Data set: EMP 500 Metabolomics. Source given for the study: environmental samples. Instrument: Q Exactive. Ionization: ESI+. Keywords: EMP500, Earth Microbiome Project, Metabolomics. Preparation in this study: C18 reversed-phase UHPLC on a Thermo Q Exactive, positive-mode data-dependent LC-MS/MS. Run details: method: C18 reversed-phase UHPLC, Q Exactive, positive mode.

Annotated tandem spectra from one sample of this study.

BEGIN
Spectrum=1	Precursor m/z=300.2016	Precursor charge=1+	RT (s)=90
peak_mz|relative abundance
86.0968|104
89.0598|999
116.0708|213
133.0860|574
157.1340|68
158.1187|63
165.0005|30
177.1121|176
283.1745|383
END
Ion formula C12H30NO7+; adduct and structure open. Likely class: Organooxygen compounds. (p = 1.00).
Assigned peaks: m/z 89.0598 C4H9O2+; m/z 133.0860 C6H13O3+; m/z 283.1745 C12H27O7+

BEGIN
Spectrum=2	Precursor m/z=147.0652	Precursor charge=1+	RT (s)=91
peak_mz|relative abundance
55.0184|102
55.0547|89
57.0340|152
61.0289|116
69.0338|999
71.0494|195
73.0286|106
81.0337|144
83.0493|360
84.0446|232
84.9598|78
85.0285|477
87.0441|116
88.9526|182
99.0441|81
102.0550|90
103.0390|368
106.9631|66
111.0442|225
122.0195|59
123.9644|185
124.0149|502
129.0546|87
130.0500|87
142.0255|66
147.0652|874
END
Ion formula C6H11O4+; adduct and structure open. Possibly formed in the source. (p = 1.00).
Assigned peaks: m/z 55.0184 C3H3O+; m/z 55.0547 C4H7+; m/z 57.0340 C3H5O+; m/z 61.0289 C2H5O2+; m/z 69.0338 C4H5O+; m/z 71.0494 C4H7O+; m/z 73.0286 C3H5O2+; m/z 81.0337 C5H5O+; m/z 83.0493 C5H7O+; m/z 85.0285 C4H5O2+; m/z 87.0441 C4H7O2+; m/z 99.0441 C5H7O2+; m/z 103.0390 C4H7O3+; m/z 111.0442 C6H7O2+; m/z 129.0546 C6H9O3+; m/z 147.0652 precursor

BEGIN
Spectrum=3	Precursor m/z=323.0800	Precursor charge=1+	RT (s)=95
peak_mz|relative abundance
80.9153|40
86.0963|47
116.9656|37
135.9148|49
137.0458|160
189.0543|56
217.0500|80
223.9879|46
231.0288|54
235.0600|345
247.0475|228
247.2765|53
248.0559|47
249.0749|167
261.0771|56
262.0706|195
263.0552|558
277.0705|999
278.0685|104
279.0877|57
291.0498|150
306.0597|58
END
Unassigned.

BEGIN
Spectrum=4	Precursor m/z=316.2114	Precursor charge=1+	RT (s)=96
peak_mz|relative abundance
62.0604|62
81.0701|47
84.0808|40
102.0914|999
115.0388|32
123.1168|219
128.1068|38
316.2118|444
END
C16H30NO5+; most likely C16H29NO5 as [M+H]+. No structure assigned. Likely class: Fatty Acyls. (p = 0.91).
Chance of each structure for C16H29NO5 [M+H]+: COC(=O)CCC(=O)OCCN1C(C)(C)CC(O)CC1(C)C 0.11; CC1(C)CC(OC(=O)CCCC(=O)O)CC(C)(C)N1CCO (in silico) 0.03; COC(=O)CCC(=O)OC1CC(C)(C)N(CCO)C(C)(C)C1 (in silico) 0.03; none of these 0.83
Assigned peaks: m/z 62.0604 C2H8NO+; m/z 81.0701 C6H9+; m/z 84.0808 C5H10N+; m/z 102.0914 C5H12NO+; m/z 123.1168 C9H15+; m/z 316.2118 precursor

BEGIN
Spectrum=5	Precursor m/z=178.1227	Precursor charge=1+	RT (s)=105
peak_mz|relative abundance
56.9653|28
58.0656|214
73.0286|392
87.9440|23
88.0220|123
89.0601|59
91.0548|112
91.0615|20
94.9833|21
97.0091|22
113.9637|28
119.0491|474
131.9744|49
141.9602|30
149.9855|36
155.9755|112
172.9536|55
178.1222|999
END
Ion formula C11H16NO+; adduct and structure open. (p = 1.00).
Chance of each structure for C11H16NO [M]+: trimethyl(phenacyl)azanium, C[N+](C)(C)CC(=O)c1ccccc1 0.40; (2-formylphenyl)methyl-trimethylazanium, C[N+](C)(C)Cc1ccccc1C=O 0.14; (3-formylphenyl)methyl-trimethylazanium, C[N+](C)(C)Cc1cccc(C=O)c1 0.10; (4-formylphenyl)methyl-trimethylazanium, C[N+](C)(C)Cc1ccc(C=O)cc1 0.03; none of these 0.33
Assigned peaks: m/z 58.0656 C3H8N+; m/z 91.0548 C7H7+; m/z 119.0491 C8H7O+; m/z 178.1222 precursor

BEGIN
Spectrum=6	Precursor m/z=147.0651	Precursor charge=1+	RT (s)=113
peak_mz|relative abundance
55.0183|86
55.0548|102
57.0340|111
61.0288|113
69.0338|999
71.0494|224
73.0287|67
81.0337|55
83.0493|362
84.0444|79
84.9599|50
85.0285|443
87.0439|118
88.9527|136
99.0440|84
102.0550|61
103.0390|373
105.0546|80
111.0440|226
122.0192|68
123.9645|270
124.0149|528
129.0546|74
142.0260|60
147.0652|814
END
Ion formula C6H11O4+; adduct and structure open. Possibly formed in the source. (p = 1.00).
Assigned peaks: m/z 55.0183 C3H3O+; m/z 55.0548 C4H7+; m/z 57.0340 C3H5O+; m/z 61.0288 C2H5O2+; m/z 69.0338 C4H5O+; m/z 71.0494 C4H7O+; m/z 73.0287 C3H5O2+; m/z 81.0337 C5H5O+; m/z 83.0493 C5H7O+; m/z 85.0285 C4H5O2+; m/z 87.0439 C4H7O2+; m/z 99.0440 C5H7O2+; m/z 103.0390 C4H7O3+; m/z 105.0546 C4H9O3+; m/z 111.0440 C6H7O2+; m/z 129.0546 C6H9O3+; m/z 147.0652 precursor

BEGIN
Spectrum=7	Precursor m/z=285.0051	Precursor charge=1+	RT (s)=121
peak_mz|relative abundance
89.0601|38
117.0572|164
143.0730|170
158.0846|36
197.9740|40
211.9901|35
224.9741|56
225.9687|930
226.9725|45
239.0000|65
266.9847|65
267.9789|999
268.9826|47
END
Unassigned.

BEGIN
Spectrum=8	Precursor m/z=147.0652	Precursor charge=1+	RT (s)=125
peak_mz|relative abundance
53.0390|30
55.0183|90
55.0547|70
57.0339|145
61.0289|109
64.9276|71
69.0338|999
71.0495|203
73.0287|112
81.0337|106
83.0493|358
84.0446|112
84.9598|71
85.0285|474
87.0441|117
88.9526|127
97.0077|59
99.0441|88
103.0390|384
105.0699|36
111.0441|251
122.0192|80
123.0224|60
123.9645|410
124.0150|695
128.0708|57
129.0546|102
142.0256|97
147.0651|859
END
Ion formula C6H11O4+; adduct and structure open. (p = 1.00).
Chance of each structure: Isosorbide, OC1COC2C(O)COC12 as [M+H]+ 0.21; 1,5-anhydro-glucitol, OCC1OCC(O)C(O)C1O as [M+H-H2O]+ 0.08; Arabino-2-deoxyhexose, OCC1OC(O)CC(O)C1O as [M+H-H2O]+ 0.07; 2-[(1R)-1,2-dihydroxyethyl]oxolane-3,4-diol, OCC(O)C1OCC(O)C1O as [M+H-H2O]+ 0.05; 5-[(1R)-1,2-dihydroxyethyl]oxolane-2,4-diol, OCC(O)C1OC(O)CC1O as [M+H-H2O]+ 0.03; none of these 0.56
Assigned peaks: m/z 55.0183 C3H3O+; m/z 55.0547 C4H7+; m/z 57.0339 C3H5O+; m/z 61.0289 C2H5O2+; m/z 69.0338 C4H5O+; m/z 71.0495 C4H7O+; m/z 73.0287 C3H5O2+; m/z 81.0337 C5H5O+; m/z 83.0493 C5H7O+; m/z 85.0285 C4H5O2+; m/z 87.0441 C4H7O2+; m/z 99.0441 C5H7O2+; m/z 103.0390 C4H7O3+; m/z 111.0441 C6H7O2+; m/z 129.0546 C6H9O3+; m/z 147.0651 precursor

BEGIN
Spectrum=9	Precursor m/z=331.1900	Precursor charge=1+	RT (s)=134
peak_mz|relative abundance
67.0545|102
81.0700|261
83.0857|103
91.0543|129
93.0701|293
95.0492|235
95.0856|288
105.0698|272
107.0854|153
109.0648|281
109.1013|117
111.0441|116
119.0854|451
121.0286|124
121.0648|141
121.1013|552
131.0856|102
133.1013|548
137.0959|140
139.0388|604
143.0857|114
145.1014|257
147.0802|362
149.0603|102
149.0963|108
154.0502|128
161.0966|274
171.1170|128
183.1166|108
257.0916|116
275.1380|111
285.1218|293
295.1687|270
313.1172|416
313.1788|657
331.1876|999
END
Unknown.

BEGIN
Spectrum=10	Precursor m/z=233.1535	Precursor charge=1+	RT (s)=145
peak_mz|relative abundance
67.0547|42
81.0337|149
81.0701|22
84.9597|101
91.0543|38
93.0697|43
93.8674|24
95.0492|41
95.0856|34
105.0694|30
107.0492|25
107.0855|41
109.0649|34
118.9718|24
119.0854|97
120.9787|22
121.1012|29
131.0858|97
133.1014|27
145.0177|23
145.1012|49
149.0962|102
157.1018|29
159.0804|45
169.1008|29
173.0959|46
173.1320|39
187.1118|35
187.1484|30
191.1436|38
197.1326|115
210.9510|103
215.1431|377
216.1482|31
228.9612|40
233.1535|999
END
Ion formula C15H21O2+; adduct and structure open. (p = 1.00).
Assigned peaks: m/z 67.0547 C5H7+; m/z 81.0337 C5H5O+; m/z 81.0701 C6H9+; m/z 91.0543 C7H7+; m/z 93.0697 C7H9+; m/z 95.0492 C6H7O+; m/z 95.0856 C7H11+; m/z 105.0694 C8H9+; m/z 107.0492 C7H7O+; m/z 107.0855 C8H11+; m/z 109.0649 C7H9O+; m/z 119.0854 C9H11+; m/z 121.1012 C9H13+; m/z 131.0858 C10H11+; m/z 133.1014 C10H13+; m/z 145.1012 C11H13+; m/z 149.0962 C10H13O+; m/z 157.1018 C12H13+; m/z 159.0804 C11H11O+; m/z 169.1008 C13H13+; m/z 173.0959 C12H13O+; m/z 173.1320 C13H17+; m/z 187.1118 C13H15O+; m/z 187.1484 C14H19+; m/z 191.1436 C13H19O+; m/z 197.1326 C15H17+; m/z 215.1431 C15H19O+; m/z 233.1535 precursor

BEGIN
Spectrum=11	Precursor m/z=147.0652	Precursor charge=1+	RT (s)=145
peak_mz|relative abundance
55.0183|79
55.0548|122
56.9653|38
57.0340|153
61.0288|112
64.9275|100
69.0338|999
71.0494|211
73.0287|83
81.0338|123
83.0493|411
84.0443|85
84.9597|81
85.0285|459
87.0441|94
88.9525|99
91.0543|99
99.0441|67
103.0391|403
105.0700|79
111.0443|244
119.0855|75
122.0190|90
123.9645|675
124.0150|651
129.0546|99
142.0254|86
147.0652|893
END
Ion formula C6H11O4+; adduct and structure open. (p = 1.00).
Chance of each structure: Isosorbide, OC1COC2C(O)COC12 as [M+H]+ 0.21; 1,5-anhydro-glucitol, OCC1OCC(O)C(O)C1O as [M+H-H2O]+ 0.08; Arabino-2-deoxyhexose, OCC1OC(O)CC(O)C1O as [M+H-H2O]+ 0.07; 2-[(1R)-1,2-dihydroxyethyl]oxolane-3,4-diol, OCC(O)C1OCC(O)C1O as [M+H-H2O]+ 0.05; 5-[(1R)-1,2-dihydroxyethyl]oxolane-2,4-diol, OCC(O)C1OC(O)CC1O as [M+H-H2O]+ 0.03; none of these 0.56
Assigned peaks: m/z 55.0183 C3H3O+; m/z 55.0548 C4H7+; m/z 57.0340 C3H5O+; m/z 61.0288 C2H5O2+; m/z 69.0338 C4H5O+; m/z 71.0494 C4H7O+; m/z 73.0287 C3H5O2+; m/z 81.0338 C5H5O+; m/z 83.0493 C5H7O+; m/z 85.0285 C4H5O2+; m/z 87.0441 C4H7O2+; m/z 99.0441 C5H7O2+; m/z 103.0391 C4H7O3+; m/z 111.0443 C6H7O2+; m/z 129.0546 C6H9O3+; m/z 147.0652 precursor

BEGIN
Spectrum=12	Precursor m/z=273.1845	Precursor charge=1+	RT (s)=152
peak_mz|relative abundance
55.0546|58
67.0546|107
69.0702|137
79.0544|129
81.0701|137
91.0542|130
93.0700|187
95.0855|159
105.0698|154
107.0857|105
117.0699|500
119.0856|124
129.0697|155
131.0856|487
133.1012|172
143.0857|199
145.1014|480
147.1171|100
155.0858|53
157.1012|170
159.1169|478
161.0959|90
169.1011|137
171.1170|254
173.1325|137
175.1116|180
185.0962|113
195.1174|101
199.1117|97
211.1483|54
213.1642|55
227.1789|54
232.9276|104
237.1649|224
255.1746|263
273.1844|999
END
Ion formula C18H25O2+; adduct and structure open. (p = 1.00).
Assigned peaks: m/z 55.0546 C4H7+; m/z 67.0546 C5H7+; m/z 69.0702 C5H9+; m/z 79.0544 C6H7+; m/z 81.0701 C6H9+; m/z 91.0542 C7H7+; m/z 93.0700 C7H9+; m/z 95.0855 C7H11+; m/z 105.0698 C8H9+; m/z 107.0857 C8H11+; m/z 117.0699 C9H9+; m/z 119.0856 C9H11+; m/z 129.0697 C10H9+; m/z 131.0856 C10H11+; m/z 133.1012 C10H13+; m/z 143.0857 C11H11+; m/z 145.1014 C11H13+; m/z 147.1171 C11H15+; m/z 155.0858 C12H11+; m/z 157.1012 C12H13+; m/z 159.1169 C12H15+; m/z 161.0959 C11H13O+; m/z 169.1011 C13H13+; m/z 171.1170 C13H15+; m/z 173.1325 C13H17+; m/z 175.1116 C12H15O+; m/z 185.0962 C13H13O+; m/z 195.1174 C15H15+; m/z 199.1117 C14H15O+; m/z 211.1483 C16H19+; m/z 213.1642 C16H21+; m/z 227.1789 C17H23+; m/z 237.1649 C18H21+; m/z 255.1746 C18H23O+; m/z 273.1844 precursor

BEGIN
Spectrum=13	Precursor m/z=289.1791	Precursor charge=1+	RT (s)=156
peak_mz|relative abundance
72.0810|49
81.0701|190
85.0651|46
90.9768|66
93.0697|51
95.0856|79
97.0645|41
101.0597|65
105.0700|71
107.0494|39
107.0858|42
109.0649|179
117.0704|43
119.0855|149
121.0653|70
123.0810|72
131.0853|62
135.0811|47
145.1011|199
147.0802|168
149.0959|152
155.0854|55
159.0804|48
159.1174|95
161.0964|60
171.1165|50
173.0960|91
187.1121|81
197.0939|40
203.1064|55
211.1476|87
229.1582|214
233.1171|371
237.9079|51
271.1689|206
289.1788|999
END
Ion formula C18H25O3+; adduct and structure open. (p = 0.99).
Assigned peaks: m/z 81.0701 C6H9+; m/z 85.0651 C5H9O+; m/z 93.0697 C7H9+; m/z 95.0856 C7H11+; m/z 97.0645 C6H9O+; m/z 101.0597 C5H9O2+; m/z 105.0700 C8H9+; m/z 107.0494 C7H7O+; m/z 107.0858 C8H11+; m/z 109.0649 C7H9O+; m/z 117.0704 C9H9+; m/z 119.0855 C9H11+; m/z 121.0653 C8H9O+; m/z 123.0810 C8H11O+; m/z 131.0853 C10H11+; m/z 135.0811 C9H11O+; m/z 145.1011 C11H13+; m/z 147.0802 C10H11O+; m/z 149.0959 C10H13O+; m/z 155.0854 C12H11+; m/z 159.0804 C11H11O+; m/z 159.1174 C12H15+; m/z 161.0964 C11H13O+; m/z 171.1165 C13H15+; m/z 173.0960 C12H13O+; m/z 187.1121 C13H15O+; m/z 203.1064 C13H15O2+; m/z 211.1476 C16H19+; m/z 229.1582 C16H21O+; m/z 233.1171 C14H17O3+; m/z 271.1689 C18H23O2+; m/z 289.1788 precursor

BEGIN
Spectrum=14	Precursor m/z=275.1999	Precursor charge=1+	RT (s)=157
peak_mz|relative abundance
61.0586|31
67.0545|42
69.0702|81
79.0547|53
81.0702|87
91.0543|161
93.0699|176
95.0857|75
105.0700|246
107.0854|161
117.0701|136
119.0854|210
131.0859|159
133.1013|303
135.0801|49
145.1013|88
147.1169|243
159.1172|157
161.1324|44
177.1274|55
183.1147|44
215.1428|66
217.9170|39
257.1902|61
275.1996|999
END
Ion formula C18H27O2+; adduct and structure open. Likely class: Fatty Acyls. (p = 1.00).
Assigned peaks: m/z 67.0545 C5H7+; m/z 69.0702 C5H9+; m/z 79.0547 C6H7+; m/z 81.0702 C6H9+; m/z 91.0543 C7H7+; m/z 93.0699 C7H9+; m/z 95.0857 C7H11+; m/z 105.0700 C8H9+; m/z 107.0854 C8H11+; m/z 117.0701 C9H9+; m/z 119.0854 C9H11+; m/z 131.0859 C10H11+; m/z 133.1013 C10H13+; m/z 135.0801 C9H11O+; m/z 145.1013 C11H13+; m/z 147.1169 C11H15+; m/z 159.1172 C12H15+; m/z 161.1324 C12H17+; m/z 177.1274 C12H17O+; m/z 215.1428 C15H19O+; m/z 257.1902 C18H25O+; m/z 275.1996 precursor

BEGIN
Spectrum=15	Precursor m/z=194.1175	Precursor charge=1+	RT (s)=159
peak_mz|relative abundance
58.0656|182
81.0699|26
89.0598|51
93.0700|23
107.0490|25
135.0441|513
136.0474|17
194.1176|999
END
Ion formula C11H16NO2+; adduct and structure open. (p = 1.00).
Chance of each structure for C11H16NO2 [M]+: (4-carboxyphenyl)methyl-trimethylazanium, C[N+](C)(C)Cc1ccc(C(=O)O)cc1 0.15; none of these 0.85
Assigned peaks: m/z 58.0656 C3H8N+; m/z 81.0699 C6H9+; m/z 93.0700 C7H9+; m/z 107.0490 C7H7O+; m/z 135.0441 C8H7O2+; m/z 194.1176 precursor

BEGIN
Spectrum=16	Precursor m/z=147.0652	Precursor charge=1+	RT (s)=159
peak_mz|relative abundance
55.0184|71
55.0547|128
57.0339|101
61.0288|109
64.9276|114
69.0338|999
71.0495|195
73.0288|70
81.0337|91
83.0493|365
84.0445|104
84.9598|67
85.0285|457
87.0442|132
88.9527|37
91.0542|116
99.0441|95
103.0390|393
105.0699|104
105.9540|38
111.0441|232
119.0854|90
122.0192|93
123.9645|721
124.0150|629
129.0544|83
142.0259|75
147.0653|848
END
Ion formula C6H11O4+; adduct and structure open. (p = 1.00).
Chance of each structure: Isosorbide, OC1COC2C(O)COC12 as [M+H]+ 0.21; 1,5-anhydro-glucitol, OCC1OCC(O)C(O)C1O as [M+H-H2O]+ 0.08; Arabino-2-deoxyhexose, OCC1OC(O)CC(O)C1O as [M+H-H2O]+ 0.07; 2-[(1R)-1,2-dihydroxyethyl]oxolane-3,4-diol, OCC(O)C1OCC(O)C1O as [M+H-H2O]+ 0.05; 5-[(1R)-1,2-dihydroxyethyl]oxolane-2,4-diol, OCC(O)C1OC(O)CC1O as [M+H-H2O]+ 0.03; none of these 0.56
Assigned peaks: m/z 55.0184 C3H3O+; m/z 55.0547 C4H7+; m/z 57.0339 C3H5O+; m/z 61.0288 C2H5O2+; m/z 69.0338 C4H5O+; m/z 71.0495 C4H7O+; m/z 73.0288 C3H5O2+; m/z 81.0337 C5H5O+; m/z 83.0493 C5H7O+; m/z 85.0285 C4H5O2+; m/z 87.0442 C4H7O2+; m/z 99.0441 C5H7O2+; m/z 103.0390 C4H7O3+; m/z 111.0441 C6H7O2+; m/z 129.0544 C6H9O3+; m/z 147.0653 precursor

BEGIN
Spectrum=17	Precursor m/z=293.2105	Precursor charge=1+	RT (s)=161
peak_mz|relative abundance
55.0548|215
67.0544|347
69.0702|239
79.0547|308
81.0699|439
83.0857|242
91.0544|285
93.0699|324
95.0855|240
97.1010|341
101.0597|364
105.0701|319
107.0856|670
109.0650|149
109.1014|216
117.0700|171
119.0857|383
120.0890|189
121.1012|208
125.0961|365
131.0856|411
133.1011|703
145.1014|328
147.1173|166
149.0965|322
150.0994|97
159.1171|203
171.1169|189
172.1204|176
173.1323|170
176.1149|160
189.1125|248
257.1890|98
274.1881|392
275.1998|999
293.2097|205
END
Ion formula C18H29O3+; adduct and structure open. Likely class: Fatty Acyls. (p = 1.00).
Assigned peaks: m/z 55.0548 C4H7+; m/z 67.0544 C5H7+; m/z 69.0702 C5H9+; m/z 79.0547 C6H7+; m/z 81.0699 C6H9+; m/z 83.0857 C6H11+; m/z 91.0544 C7H7+; m/z 93.0699 C7H9+; m/z 95.0855 C7H11+; m/z 97.1010 C7H13+; m/z 101.0597 C5H9O2+; m/z 105.0701 C8H9+; m/z 107.0856 C8H11+; m/z 109.0650 C7H9O+; m/z 109.1014 C8H13+; m/z 117.0700 C9H9+; m/z 119.0857 C9H11+; m/z 121.1012 C9H13+; m/z 125.0961 C8H13O+; m/z 131.0856 C10H11+; m/z 133.1011 C10H13+; m/z 145.1014 C11H13+; m/z 147.1173 C11H15+; m/z 149.0965 C10H13O+; m/z 159.1171 C12H15+; m/z 173.1323 C13H17+; m/z 257.1890 C18H25O+; m/z 275.1998 C18H27O2+; m/z 293.2097 precursor

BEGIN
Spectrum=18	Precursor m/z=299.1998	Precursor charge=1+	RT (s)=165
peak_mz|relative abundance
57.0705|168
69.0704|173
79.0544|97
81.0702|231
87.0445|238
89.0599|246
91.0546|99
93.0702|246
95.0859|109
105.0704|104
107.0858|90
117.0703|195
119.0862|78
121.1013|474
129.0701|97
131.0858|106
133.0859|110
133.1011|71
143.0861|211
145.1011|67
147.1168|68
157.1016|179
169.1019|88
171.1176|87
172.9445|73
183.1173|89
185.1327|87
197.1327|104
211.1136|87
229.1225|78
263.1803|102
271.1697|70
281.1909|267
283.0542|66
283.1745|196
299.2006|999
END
Ion formula C20H27O2+; adduct and structure open. (p = 1.00).
Assigned peaks: m/z 57.0705 C4H9+; m/z 69.0704 C5H9+; m/z 79.0544 C6H7+; m/z 81.0702 C6H9+; m/z 87.0445 C4H7O2+; m/z 91.0546 C7H7+; m/z 93.0702 C7H9+; m/z 95.0859 C7H11+; m/z 105.0704 C8H9+; m/z 107.0858 C8H11+; m/z 117.0703 C9H9+; m/z 119.0862 C9H11+; m/z 121.1013 C9H13+; m/z 129.0701 C10H9+; m/z 131.0858 C10H11+; m/z 133.1011 C10H13+; m/z 143.0861 C11H11+; m/z 145.1011 C11H13+; m/z 147.1168 C11H15+; m/z 157.1016 C12H13+; m/z 169.1019 C13H13+; m/z 171.1176 C13H15+; m/z 183.1173 C14H15+; m/z 185.1327 C14H17+; m/z 197.1327 C15H17+; m/z 229.1225 C15H17O2+; m/z 263.1803 C20H23+; m/z 271.1697 C18H23O2+; m/z 281.1909 C20H25O+; m/z 299.2006 precursor
